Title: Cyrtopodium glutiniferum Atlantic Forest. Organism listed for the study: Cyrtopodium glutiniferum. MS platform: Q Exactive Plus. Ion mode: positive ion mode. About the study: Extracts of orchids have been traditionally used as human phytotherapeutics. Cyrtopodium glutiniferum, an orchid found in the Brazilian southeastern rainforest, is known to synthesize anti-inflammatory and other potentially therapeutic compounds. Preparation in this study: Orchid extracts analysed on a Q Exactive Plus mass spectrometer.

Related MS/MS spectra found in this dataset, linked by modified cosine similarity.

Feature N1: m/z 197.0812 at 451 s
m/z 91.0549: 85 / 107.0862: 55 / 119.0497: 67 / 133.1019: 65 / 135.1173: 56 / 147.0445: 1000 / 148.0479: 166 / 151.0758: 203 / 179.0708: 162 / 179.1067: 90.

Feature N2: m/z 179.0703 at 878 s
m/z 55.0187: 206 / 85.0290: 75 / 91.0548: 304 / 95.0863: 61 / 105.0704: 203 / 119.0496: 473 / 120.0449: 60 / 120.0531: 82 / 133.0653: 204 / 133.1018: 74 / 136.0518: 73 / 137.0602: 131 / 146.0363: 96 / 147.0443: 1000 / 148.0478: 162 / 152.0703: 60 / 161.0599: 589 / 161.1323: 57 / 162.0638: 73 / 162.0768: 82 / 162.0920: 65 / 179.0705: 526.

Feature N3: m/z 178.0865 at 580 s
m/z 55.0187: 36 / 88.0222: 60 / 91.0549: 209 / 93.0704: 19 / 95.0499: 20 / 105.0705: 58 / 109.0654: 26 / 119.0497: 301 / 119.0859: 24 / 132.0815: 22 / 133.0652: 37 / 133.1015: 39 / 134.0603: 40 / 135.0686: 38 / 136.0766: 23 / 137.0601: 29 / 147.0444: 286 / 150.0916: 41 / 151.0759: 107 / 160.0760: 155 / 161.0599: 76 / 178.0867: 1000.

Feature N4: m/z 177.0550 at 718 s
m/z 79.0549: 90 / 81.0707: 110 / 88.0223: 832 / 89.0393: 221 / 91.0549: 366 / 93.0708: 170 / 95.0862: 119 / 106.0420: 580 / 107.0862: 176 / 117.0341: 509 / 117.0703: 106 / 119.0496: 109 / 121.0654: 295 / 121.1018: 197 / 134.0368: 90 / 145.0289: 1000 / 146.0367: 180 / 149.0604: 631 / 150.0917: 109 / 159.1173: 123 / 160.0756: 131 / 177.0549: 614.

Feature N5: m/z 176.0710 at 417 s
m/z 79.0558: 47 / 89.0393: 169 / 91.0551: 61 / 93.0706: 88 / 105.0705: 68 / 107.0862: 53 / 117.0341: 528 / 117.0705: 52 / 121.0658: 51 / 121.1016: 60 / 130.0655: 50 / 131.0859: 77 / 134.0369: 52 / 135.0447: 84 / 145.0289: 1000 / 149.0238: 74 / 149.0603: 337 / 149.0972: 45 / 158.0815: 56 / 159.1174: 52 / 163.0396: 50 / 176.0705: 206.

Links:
N2 = N3 +O -HN (0.9838)
N1 = N2 +H2O (18.0109)
N3 = N5 +H2 (2.0155)
N4 = N5 +O -HN (0.9840)

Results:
N2: Assigned ions: 161.0599 C10H9O2+, 147.0443 C9H7O2+, 119.0496 C8H7O+, 91.0548 C7H7+. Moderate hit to Coniferyl aldehyde, COc1cc(C=CC=O)ccc1O; C10H10O3 as [M+H]+. The formula is firmer than the structure.
N3: Composition C10H12NO2+; not identified further.
N1: Composition C10H13O4+; not identified further.
N5: Composition C10H10NO2+; not identified further.
N4: Composition C10H9O3+; not identified further.
